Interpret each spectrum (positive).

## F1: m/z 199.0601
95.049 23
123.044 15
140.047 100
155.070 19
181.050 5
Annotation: Fragment formulas: 181.050 C9H9O4+, 155.070 C8H11O3+, 123.044 C7H7O2+, 95.049 C6H7O+. [M+H]+ of Syringic acid (C9H10O5); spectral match. OC(=O)c1cc(OC)c(O)c(OC)c1. Class: Benzenoids / Benzene and substituted derivatives. Observed at 168 s.

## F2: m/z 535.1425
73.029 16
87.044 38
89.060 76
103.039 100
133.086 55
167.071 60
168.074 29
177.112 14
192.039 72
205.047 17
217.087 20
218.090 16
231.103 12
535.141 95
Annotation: Assigned ions: 217.087 C13H13O3+, 167.071 C9H11O3+, 133.086 C6H13O3+, 103.039 C4H7O3+, 89.060 C4H9O2+, 87.044 C4H7O2+. C23H28NaO13+; most likely C23H28O13 as [M+Na]+. No structure assigned. Class: Tannins. Observed at 171 s.
Chance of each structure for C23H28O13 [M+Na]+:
- COc1cc(OC2OC(COC(=O)c3cc(OC)c(O)c(OC)c3)C(O)C(O)C2O)cc(OC)c1O (in silico) 15%
- COc1cc(C(=O)OCC2OC(Oc3c(OC)cc(O)cc3OC)C(O)C(O)C2O)cc(OC)c1O 3%
- COc1cc(C(=O)OCC2OC(Oc3cc(O)c(OC)c(OC)c3)C(O)C(O)C2O)cc(OC)c1O 3%
- not listed 79%

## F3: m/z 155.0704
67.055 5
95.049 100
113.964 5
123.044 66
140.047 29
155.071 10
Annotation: Peaks explained: 123.044 C7H7O2+, 95.049 C6H7O+, 67.055 C5H7+. The ion is C8H11O3+. May be an in-source fragment. Observed at 159 s.

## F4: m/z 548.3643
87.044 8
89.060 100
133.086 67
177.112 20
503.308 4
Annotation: Main product ions: 177.112 C8H17O4+, 133.086 C6H13O3+, 89.060 C4H9O2+, 87.044 C4H7O2+. C24H54NO12+; most likely C24H50O12 as [M+NH4]+. No structure assigned. Class: Organooxygen compounds. Observed at 171 s.
Chance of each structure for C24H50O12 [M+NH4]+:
- CCOCCOCCOCCOCCOCCOCCOCCOCCOCCOCCOCCO (in silico) 13%
- not listed 87%

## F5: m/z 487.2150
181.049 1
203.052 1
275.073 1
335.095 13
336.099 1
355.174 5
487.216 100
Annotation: Main product ions: 355.174 C16H28NaO7+, 335.095 C11H20NaO10+, 275.073 C9H16NaO8+, 203.052 C6H12NaO6+, 181.049 C9H9O4+. C21H36NaO11+; most likely C21H36O11 as [M+Na]+. No structure assigned. Observed at 178 s.

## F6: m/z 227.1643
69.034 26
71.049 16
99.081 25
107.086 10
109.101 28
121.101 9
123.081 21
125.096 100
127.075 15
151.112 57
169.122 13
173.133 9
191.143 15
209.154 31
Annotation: Fragments: 209.154 C13H21O2+, 151.112 C10H15O+, 125.096 C8H13O+, 109.101 C8H13+. C13H23O3+; most likely C13H22O3 as [M+H]+. No structure assigned. Observed at 179 s.

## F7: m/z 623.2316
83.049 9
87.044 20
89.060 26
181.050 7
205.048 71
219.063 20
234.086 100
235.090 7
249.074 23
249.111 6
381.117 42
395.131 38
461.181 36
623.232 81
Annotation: Fragments: 395.131 C17H24NaO9+, 205.048 C9H10NaO4+. C28H40NaO14+; most likely C28H40O14 as [M+Na]+. No structure assigned. Class: Lignan glycosides. Observed at 176 s.
Chance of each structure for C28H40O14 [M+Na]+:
- COc1cc(CCCO)cc(OC)c1OC(CO)C(O)c1cc(OC)c(OC2OC(CO)C(O)C(O)C2O)c(OC)c1 (in silico) 16%
- not listed 84%

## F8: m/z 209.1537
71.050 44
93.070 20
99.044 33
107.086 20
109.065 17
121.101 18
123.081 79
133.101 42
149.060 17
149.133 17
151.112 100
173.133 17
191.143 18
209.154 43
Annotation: Main product ions: 151.112 C10H15O+, 123.081 C8H11O+. The ion is C13H21O2+. Observed at 169 s.

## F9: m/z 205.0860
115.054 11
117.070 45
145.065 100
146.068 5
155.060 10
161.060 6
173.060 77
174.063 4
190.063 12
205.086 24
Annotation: Assigned ions: 173.060 C11H9O2+, 145.065 C10H9O+, 117.070 C9H9+. Level 3: related to the [M+H-H2O]+ ion of Sinapyl alcohol, COc1cc(C=CCO)cc(OC)c1O, with +C (+12.0000 Da). (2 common, 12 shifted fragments) Ion formula C12H13O3+. The link is tentative. Observed at 166 s.

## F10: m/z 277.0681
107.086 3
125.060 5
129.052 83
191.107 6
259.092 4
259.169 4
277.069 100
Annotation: Assigned ions: 129.052 C4H10NaO3+, 125.060 C7H9O2+. C12H14NaO6+; most likely C12H14O6 as [M+Na]+. No structure assigned. Class: Benzene and substituted derivatives. Observed at 164 s.

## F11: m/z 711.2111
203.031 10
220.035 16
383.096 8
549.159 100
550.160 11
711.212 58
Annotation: Main product ions: 383.096 C15H20NaO10+, 203.031 C9H8NaO4+. C30H40NaO18+; most likely C30H40O18 as [M+Na]+. No structure assigned. Class: Tannins. Observed at 173 s.
Chance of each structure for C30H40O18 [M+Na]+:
- COc1cc(OC2OC(COC(=O)c3cc(OC)c(OC4OC(CO)C(O)C(O)C4O)c(OC)c3)C(O)C(O)C2O)cc(OC)c1OC (in silico) 13%
- COc1cc(C(=O)OCC2OC(Oc3c(OC)cc(CO)cc3OC)C(O)C(O)C2O)cc(OC)c1OC1OC(CO)C(O)C(O)C1O (in silico) 8%
- not listed 79%

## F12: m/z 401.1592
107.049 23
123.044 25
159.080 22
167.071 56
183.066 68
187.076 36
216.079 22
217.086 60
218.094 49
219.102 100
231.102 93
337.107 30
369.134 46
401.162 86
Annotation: Fragments: 231.102 C14H15O3+, 219.102 C13H15O3+, 183.066 C9H11O4+. The ion is C22H25O7+. Observed at 177 s.
Chance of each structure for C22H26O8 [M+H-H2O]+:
- COc1cc2c(c(OC)c1O)C1c3c(cc(OC)c(O)c3OC)OCC(C2)C1CO 7%
- syringaresinol, COc1cc(C2OCC3C(c4cc(OC)c(O)c(OC)c4)OCC23)cc(OC)c1O 5%
- not listed 88%

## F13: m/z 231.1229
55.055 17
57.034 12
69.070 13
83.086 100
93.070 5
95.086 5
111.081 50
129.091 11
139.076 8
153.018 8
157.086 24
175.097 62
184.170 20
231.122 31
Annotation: Fragment formulas: 175.097 C8H15O4+, 83.086 C6H11+. The ion is C11H19O5+. Observed at 161 s.
Chance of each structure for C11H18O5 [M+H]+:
- 8-(oxiran-2-ylmethoxy)-8-oxooctanoic acid, O=C(O)CCCCCCC(=O)OCC1CO1 24%
- O=C1CCCCCCC(=O)OC(CO)CO1 (in silico) 3%
- not listed 73%

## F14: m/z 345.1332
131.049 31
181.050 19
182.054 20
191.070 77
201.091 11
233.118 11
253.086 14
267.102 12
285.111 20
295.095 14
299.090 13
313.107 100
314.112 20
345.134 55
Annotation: Main product ions: 313.107 C18H17O5+, 267.102 C17H15O3+, 253.086 C16H13O3+, 191.070 C11H11O3+, 181.050 C9H9O4+, 131.049 C9H7O+. Ion formula probably C19H21O6+. Observed at 175 s.

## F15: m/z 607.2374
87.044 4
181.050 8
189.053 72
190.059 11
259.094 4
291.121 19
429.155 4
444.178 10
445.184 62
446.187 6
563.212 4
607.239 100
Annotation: Fragments: 291.121 C14H20NaO5+, 189.053 C9H10NaO3+. C28H40NaO13+; most likely C28H40O13 as [M+Na]+. No structure assigned. Class: Lignan glycosides. Observed at 170 s.
Chance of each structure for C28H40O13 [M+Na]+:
- COc1cc(CC(CO)C(CO)Cc2cc(OC)c(OC3OC(CO)C(O)C(O)C3O)c(OC)c2)cc(OC)c1O 45%
- COCC(Cc1cc(OC)c(O)c(OC)c1)C(COC1OC(CO)C(O)C(O)C1O)Cc1cc(O)c(O)c(OC)c1 4%
- COc1cc(CC(CO)C(COC2OC(CO)C(O)C(O)C2O)Cc2cc(OC)c(O)c(OC)c2)cc(OC)c1O 3%
- not listed 48%

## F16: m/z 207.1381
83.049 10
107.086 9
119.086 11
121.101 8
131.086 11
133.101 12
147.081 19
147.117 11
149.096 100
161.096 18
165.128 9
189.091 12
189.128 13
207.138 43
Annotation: Main product ions: 161.096 C11H13O+, 149.096 C10H13O+, 147.081 C10H11O+. The ion is C13H19O2+. Observed at 172 s.
Chance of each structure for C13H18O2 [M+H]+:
- 3,5,5-trimethyl-4-[(E)-3-oxobut-1-enyl]cyclohex-3-en-1-one, CC(=O)C=CC1=C(C)CC(=O)CC1(C)C 10%
- 4-Oxo-b-ionone, CC(=O)C=CC1=C(C)C(=O)CCC1(C)C 5%
- not listed 85%

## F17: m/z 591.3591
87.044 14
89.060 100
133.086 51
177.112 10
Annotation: Putatively HO-PEG13-OH (C26H54O14, [M+H]+): OCCOCCOCCOCCOCCOCCOCCOCCOCCOCCOCCOCCOCCO. Observed at 182 s.

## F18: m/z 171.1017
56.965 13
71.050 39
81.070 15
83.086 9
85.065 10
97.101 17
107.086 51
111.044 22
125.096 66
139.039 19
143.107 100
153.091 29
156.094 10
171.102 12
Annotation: Fragments: 153.091 C9H13O2+, 143.107 C8H15O2+, 125.096 C8H13O+, 111.044 C6H7O2+, 107.086 C8H11+, 71.050 C4H7O+. The ion is C9H15O3+. Observed at 161 s.

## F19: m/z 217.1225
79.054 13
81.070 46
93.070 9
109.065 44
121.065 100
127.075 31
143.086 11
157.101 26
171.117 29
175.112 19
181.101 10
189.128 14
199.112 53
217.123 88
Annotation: Peaks explained: 199.112 C14H15O+, 121.065 C8H9O+, 109.065 C7H9O+, 81.070 C6H9+. The ion is C14H17O2+. Observed at 176 s.

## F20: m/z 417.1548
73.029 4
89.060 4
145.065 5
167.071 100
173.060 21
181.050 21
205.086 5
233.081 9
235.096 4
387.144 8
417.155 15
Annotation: Fragments: 181.050 C9H9O4+, 173.060 C11H9O2+, 167.071 C9H11O3+. The ion is C22H25O8+. Class: Furanoid lignans. Observed at 167 s.

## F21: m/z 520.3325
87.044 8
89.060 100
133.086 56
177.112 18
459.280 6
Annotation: Neutral formula C22H46O12 ([M+NH4]+); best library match undecaethylene glycol, SMILES OCCOCCOCCOCCOCCOCCOCCOCCOCCOCCOCCO. Compound class: Organooxygen compounds. Observed at 163 s.

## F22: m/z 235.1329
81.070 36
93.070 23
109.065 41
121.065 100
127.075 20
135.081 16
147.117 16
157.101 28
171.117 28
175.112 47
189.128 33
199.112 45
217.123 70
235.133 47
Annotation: Fragment formulas: 217.123 C14H17O2+, 175.112 C12H15O+, 121.065 C8H9O+. The ion is C14H19O3+. Observed at 175 s.

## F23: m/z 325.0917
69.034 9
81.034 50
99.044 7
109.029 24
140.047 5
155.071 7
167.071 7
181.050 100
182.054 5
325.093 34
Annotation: Main product ions: 181.050 C9H9O4+, 81.034 C5H5O+. The ion is C15H17O8+. Observed at 179 s.
Chance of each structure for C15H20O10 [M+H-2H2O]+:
- COc1cc(C(=O)OCC2OC(O)C(O)C(O)C2O)cc(OC)c1O 28%
- not listed 72%

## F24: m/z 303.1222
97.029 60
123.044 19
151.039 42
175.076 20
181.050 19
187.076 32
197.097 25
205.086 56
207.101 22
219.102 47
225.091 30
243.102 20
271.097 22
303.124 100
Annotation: Peaks explained: 219.102 C13H15O3+, 205.086 C12H13O3+, 97.029 C5H5O2+. Level 4: C17H19O5+. Observed at 168 s.

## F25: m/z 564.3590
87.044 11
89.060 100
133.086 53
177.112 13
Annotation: Fragments: 177.112 C8H17O4+, 133.086 C6H13O3+, 89.060 C4H9O2+, 87.044 C4H7O2+. dodecaethylene glycol, C24H50O13, [M+NH4]+, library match (level 2). SMILES OCCOCCOCCOCCOCCOCCOCCOCCOCCOCCOCCOCCO. Compound class: Organooxygen compounds. Observed at 176 s.

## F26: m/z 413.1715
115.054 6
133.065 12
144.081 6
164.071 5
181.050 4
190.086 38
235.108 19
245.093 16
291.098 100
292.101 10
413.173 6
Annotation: Peaks explained: 291.098 C14H15N2O5+, 245.093 C13H13N2O3+, 235.108 C12H15N2O3+, 190.086 C11H12NO2+, 144.081 C10H10N+, 133.065 C9H9O+. C22H25N2O6+; most likely C22H24N2O6 as [M+H]+. No structure assigned. Class: Carboxylic acids and derivatives. Observed at 170 s.
Chance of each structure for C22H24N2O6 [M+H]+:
- O=C(O)CN1C(=O)C(NC(CC(O)c2ccccc2)C(=O)O)CCc2ccccc21 (in silico) 19%
- not listed 81%

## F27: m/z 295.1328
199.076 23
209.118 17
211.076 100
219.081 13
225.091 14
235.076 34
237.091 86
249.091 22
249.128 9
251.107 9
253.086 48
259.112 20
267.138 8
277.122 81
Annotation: Main product ions: 277.122 C19H17O2+, 237.091 C16H13O2+, 211.076 C14H11O2+. The ion is C19H19O3+. Observed at 173 s.

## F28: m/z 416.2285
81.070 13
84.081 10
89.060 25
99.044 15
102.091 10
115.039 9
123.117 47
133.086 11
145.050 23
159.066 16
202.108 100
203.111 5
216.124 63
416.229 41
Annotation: Main product ions: 216.124 C10H18NO4+, 202.108 C9H16NO4+, 123.117 C9H15+, 89.060 C4H9O2+. C20H34NO8+; most likely C20H33NO8 as [M+H]+. No structure assigned. Observed at 158 s.

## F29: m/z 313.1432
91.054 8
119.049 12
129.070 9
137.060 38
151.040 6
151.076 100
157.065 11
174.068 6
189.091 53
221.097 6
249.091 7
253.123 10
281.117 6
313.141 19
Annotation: Assigned ions: 189.091 C12H13O2+, 151.076 C9H11O2+, 137.060 C8H9O2+, 119.049 C8H7O+. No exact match. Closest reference: 1-(4-hydroxy-3-methoxyphenyl)-6-methoxy-2,3-dimethyl-3,4-dihydro-1H-naphthalene-2,7-diol, COc1cc(C2c3cc(O)c(OC)cc3CC(C)C2(C)O)ccc1O ([M+H-H2O]+ 327.1591), shifted by -14.0157 (-CH2). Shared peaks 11, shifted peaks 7. That gives C19H21O4+. The link is tentative. Observed at 166 s.

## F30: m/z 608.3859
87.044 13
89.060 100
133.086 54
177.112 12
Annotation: Fragment formulas: 133.086 C6H13O3+, 89.060 C4H9O2+. Tentative: HO-PEG13-OH (C26H54O14, [M+NH4]+), OCCOCCOCCOCCOCCOCCOCCOCCOCCOCCOCCOCCOCCO, or a close isomer. Observed at 180 s.

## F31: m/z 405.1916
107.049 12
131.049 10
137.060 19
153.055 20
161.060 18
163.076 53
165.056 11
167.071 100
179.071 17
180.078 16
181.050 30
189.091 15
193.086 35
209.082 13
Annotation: Assigned ions: 167.071 C9H11O3+, 163.076 C10H11O2+. C22H29O7+; most likely C22H28O7 as [M+H]+. No structure assigned. Observed at 171 s.
Chance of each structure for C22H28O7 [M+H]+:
- COCC=Cc1ccc(OC(COC)C(O)c2ccc(O)c(OC)c2)c(OC)c1 8%
- C=CCc1cc(OC)c(OC(C)C(O)c2cc(OC)c(O)c(OC)c2)c(OC)c1 6%
- COCC=Cc1ccc(OC(C)C(O)c2cc(OC)c(O)c(OC)c2)c(OC)c1 (in silico) 4%
- not listed 82%

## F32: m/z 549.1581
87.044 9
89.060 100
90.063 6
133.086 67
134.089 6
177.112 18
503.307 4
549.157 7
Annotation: Fragment formulas: 177.112 C8H17O4+, 133.086 C6H13O3+, 89.060 C4H9O2+. C24H30NaO13+; most likely C24H30O13 as [M+Na]+. No structure assigned. Class: Tannins. Observed at 170 s.
Chance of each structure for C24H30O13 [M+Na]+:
- COc1cc(C(=O)OCC2OC(Oc3c(OC)cc(CO)cc3OC)C(O)C(O)C2O)cc(OC)c1O (in silico) 17%
- COc1cc(C(=O)OCC2OC(Oc3cc(OC)c(OC)c(OC)c3)C(O)C(O)C2O)cc(OC)c1O 5%
- not listed 78%

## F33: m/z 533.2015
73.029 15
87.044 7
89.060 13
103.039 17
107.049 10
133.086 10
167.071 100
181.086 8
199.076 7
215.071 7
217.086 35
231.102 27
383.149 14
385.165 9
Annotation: Assigned ions: 383.149 C22H23O6+, 231.102 C14H15O3+, 217.086 C13H13O3+, 167.071 C9H11O3+, 103.039 C4H7O3+, 73.029 C3H5O2+. The ion is C27H33O11+. Observed at 172 s.

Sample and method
Sample origin: Homo sapiens
Mass spectrometer: Q Exactive
Extract: 90% methanol
Material: feces
Method: C18 RP-UHPLC Q Exactive positive
Swab type: S2
Project: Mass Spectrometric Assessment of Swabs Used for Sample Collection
Tags: Swab, metabolomics, GNPS, feces
MassIVE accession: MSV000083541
